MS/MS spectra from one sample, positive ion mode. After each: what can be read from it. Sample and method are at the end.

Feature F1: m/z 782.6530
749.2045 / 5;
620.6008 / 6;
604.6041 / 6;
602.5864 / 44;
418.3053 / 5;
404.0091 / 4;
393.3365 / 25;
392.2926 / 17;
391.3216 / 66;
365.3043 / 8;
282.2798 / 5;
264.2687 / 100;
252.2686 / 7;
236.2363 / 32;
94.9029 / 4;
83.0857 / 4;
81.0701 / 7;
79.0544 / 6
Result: Level 3: HexCer 40:2;O2 | C46H87NO8 | [M+H]+.
Fragment ions: 620.6008 C40H78NO3+ loss of C6H10O5; 604.6041 C40H78NO2+ loss of C6H10O6; 602.5864 C40H76NO2+ loss of C6H12O6; 393.3365 C25H45O3+; 392.2926 C24H40O4+•; 391.3216 C25H43O3+; 365.3043 C23H41O3+; 282.2798 C18H36NO+; 264.2687 C18H34N+; 252.2686 C17H34N+; 83.0857 C6H11+; 81.0701 C6H9+; 79.0544 C6H7+

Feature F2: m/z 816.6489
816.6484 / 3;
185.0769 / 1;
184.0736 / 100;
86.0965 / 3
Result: C46H91NO8P+; most likely C46H90NO8P as [M+H]+. No structure assigned. Estimated probability 1.00.
Fragment ions: 816.6484 C46H91NO8P+ precursor; 184.0736 C5H15NO4P+

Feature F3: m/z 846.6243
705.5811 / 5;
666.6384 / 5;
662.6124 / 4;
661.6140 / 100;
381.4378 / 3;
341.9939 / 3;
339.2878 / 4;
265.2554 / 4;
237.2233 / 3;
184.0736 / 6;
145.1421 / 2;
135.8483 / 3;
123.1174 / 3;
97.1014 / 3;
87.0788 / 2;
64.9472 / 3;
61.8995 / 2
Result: phosphatidylserine; PS 40:1; C46H88NO10P; [M+H]+.
Fragment ions: 705.5811 C40H82O7P+ loss of C6H7NO3; 666.6384 C42H84NO4+ loss of C4H5O6P; 661.6140 C43H81O4+ loss of C3H8NO6P

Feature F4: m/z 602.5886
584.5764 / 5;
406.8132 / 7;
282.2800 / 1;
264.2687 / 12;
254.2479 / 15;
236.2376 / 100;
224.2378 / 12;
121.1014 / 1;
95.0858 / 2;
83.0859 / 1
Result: The ion is C40H76NO2+. Class: Sphingolipids. Estimated probability 1.00.
Fragment ions: 584.5764 C40H74NO+ loss of H2O; 264.2687 C18H34N+; 254.2479 C16H32NO+; 236.2376 C16H30N+; 224.2378 C15H30N+

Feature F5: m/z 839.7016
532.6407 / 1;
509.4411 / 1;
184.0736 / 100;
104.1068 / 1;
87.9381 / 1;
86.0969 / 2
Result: Level 3: SM 44:3;O2 | C49H95N2O6P | [M+H]+.
Fragment ions: 184.0736 C5H15NO4P+

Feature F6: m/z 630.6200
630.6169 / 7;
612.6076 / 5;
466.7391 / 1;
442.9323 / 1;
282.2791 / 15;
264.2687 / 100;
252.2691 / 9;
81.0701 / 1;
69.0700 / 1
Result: Fragments are those of a ceramide. Mass fits Cer 18:1;O2/24:1, C42H81NO3, as [M+H-H2O]+.
Fragment ions: 630.6169 C42H80NO2+ precursor; 612.6076 C42H78NO+ loss of H2O; 282.2791 C18H36NO+; 264.2687 C18H34N+; 252.2691 C17H34N+

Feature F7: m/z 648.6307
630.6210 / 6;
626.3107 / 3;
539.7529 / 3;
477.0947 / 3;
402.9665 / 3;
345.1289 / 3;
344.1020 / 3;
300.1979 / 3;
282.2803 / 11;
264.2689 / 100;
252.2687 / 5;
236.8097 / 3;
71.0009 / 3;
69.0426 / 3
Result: Level 3: Cer 18:1;O2/24:1 | C42H81NO3 | [M+H]+. Double-bond positions are not determined.
Fragment ions: 630.6210 C42H80NO2+ loss of H2O; 282.2803 C18H36NO+; 264.2689 C18H34N+; 252.2687 C17H34N+

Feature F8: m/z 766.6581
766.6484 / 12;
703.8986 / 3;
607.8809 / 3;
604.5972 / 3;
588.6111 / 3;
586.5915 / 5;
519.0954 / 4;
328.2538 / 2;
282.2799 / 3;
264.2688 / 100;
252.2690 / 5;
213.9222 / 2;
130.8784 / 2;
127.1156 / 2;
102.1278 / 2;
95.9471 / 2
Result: C46H88NO7+; most likely C46H89NO8 as [M+H-H2O]+. No structure assigned. Estimated probability 0.96.
Fragment ions: 766.6484 C46H88NO7+ precursor; 586.5915 C40H76NO+ loss of C6H12O6; 264.2688 C18H34N+; 252.2690 C17H34N+

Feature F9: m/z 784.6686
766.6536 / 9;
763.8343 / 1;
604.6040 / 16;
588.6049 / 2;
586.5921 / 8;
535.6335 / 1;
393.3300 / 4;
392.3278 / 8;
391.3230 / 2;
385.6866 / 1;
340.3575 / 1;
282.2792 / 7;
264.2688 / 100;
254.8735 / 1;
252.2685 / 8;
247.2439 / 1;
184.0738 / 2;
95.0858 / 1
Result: Head-group and chain ions give hexosylceramide: HexCer 18:1;O2/22:0, C46H89NO8, [M+H]+. Double-bond positions are not determined.
Fragment ions: 766.6536 C46H88NO7+ loss of H2O; 604.6040 C40H78NO2+ loss of C6H12O6; 586.5921 C40H76NO+ loss of C6H14O7; 282.2792 C18H36NO+; 264.2688 C18H34N+; 252.2685 C17H34N+

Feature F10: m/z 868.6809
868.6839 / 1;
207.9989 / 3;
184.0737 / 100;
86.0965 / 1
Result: C50H95NO8P+; most likely C50H94NO8P as [M+H]+. No structure assigned. Estimated probability 0.93.
Fragment ions: 868.6839 C50H95NO8P+ precursor; 184.0737 C5H15NO4P+

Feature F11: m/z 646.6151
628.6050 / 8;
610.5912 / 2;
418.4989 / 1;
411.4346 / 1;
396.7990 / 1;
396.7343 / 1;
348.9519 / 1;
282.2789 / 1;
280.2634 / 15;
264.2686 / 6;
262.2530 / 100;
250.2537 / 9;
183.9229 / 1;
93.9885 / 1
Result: C42H80NO3+; most likely C42H79NO3 as [M+H]+. No structure assigned. Class: Fatty Acyls. Estimated probability 0.98.
Fragment ions: 628.6050 C42H78NO2+ loss of H2O; 280.2634 C18H34NO+; 264.2686 C18H34N+; 262.2530 C18H32N+; 250.2537 C17H32N+

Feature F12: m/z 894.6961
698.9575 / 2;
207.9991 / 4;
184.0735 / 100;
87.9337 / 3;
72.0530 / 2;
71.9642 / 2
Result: Fragments are those of a phosphatidylcholine. Mass fits PC 44:4, C52H96NO8P, as [M+H]+. Only the total of carbons and double bonds is known.
Fragment ions: 184.0735 C5H15NO4P+

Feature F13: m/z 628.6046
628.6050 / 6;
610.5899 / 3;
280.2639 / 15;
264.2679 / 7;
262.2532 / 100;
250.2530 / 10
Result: The ion is C42H78NO2+. Estimated probability 1.00.
Fragment ions: 628.6050 C42H78NO2+ precursor; 280.2639 C18H34NO+; 264.2679 C18H34N+; 262.2532 C18H32N+; 250.2530 C17H32N+

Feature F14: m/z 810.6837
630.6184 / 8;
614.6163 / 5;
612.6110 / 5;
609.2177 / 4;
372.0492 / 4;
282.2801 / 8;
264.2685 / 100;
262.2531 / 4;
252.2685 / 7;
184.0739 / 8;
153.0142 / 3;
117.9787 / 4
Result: Lipid: HexCer 18:1;O2/24:1 (C48H91NO8, [M+H]+).
Fragment ions: 630.6184 C42H80NO2+ loss of C6H12O6; 612.6110 C42H78NO+ loss of C6H14O7; 282.2801 C18H36NO+; 264.2685 C18H34N+; 262.2531 C18H32N+; 252.2685 C17H34N+

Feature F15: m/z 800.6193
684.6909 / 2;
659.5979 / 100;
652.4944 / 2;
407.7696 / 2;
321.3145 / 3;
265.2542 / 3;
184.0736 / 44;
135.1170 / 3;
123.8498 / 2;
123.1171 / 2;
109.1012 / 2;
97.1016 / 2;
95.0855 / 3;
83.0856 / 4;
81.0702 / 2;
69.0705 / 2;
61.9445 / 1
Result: The ion is C45H87NO8P+. Estimated probability 1.00.
Fragment ions: 659.5979 C43H79O4+ loss of C2H8NO4P; 184.0736 C5H15NO4P+

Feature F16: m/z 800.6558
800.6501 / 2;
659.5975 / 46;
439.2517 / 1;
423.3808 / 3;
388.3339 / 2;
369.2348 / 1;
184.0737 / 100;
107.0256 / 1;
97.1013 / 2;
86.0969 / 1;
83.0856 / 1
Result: Level 3: PC O-38:2 | C46H90NO7P | [M+H]+. Sum composition; the individual chains are not resolved.
Fragment ions: 800.6501 C46H91NO7P+ precursor; 659.5975 C43H79O4+ loss of C3H12NO3P; 184.0737 C5H15NO4P+

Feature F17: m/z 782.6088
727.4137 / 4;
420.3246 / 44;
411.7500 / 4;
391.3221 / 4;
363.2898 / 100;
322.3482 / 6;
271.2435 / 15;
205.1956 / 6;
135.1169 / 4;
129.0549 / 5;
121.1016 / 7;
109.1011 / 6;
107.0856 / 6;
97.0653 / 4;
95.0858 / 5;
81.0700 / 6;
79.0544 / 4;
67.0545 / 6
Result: The ion is C45H85NO7P+. Estimated probability 0.99.
Fragment ions: 420.3246 C22H47NO4P+; 391.3221 C25H43O3+; 363.2898 C23H39O3+; 322.3482 C22H44N+; 271.2435 C20H31+; 205.1956 C15H25+; 135.1169 C10H15+; 129.0549 C6H9O3+; 121.1016 C9H13+; 109.1011 C8H13+; 107.0856 C8H11+; 95.0858 C7H11+; 81.0700 C6H9+; 67.0545 C5H7+

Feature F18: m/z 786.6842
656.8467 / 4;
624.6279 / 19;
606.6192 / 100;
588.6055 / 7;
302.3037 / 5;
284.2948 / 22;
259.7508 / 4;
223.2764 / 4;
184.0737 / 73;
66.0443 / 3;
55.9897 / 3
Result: Lipid HexCer 40:0;O2 (C46H91NO8, [M+H]+), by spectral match.
Fragment ions: 624.6279 C40H82NO3+ loss of C6H10O5; 606.6192 C40H80NO2+ loss of C6H12O6; 284.2948 C18H38NO+; 184.0737 C9H12O4+•

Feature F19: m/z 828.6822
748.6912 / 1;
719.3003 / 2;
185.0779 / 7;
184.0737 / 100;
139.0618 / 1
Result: Lipid: PC O-40:2 (C48H94NO7P, [M+H]+).
Fragment ions: 184.0737 C5H15NO4P+

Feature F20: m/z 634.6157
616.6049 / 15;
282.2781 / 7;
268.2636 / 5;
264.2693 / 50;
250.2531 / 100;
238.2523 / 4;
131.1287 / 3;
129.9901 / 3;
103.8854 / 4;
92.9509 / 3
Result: Cer 41:2;O2, C41H79NO3, [M+H]+; ceramide by its class-specific fragments.
Fragment ions: 616.6049 C41H78NO2+ loss of H2O; 268.2636 C17H34NO+; 264.2693 C18H34N+; 250.2531 C17H32N+; 238.2523 C16H32N+

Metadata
Source: Homo sapiens
MS platform: Thermo Q Exactive Orbitrap
Sample: strain: LNCaP AI; method: positive polarity, reversed-phase C18; material: LNCaP AI cells; extract: butanol-methanol (1:1); chromatography: Reversed phase; Acquity CSH C18 (100 x 2.1mm, 1.7um)
Data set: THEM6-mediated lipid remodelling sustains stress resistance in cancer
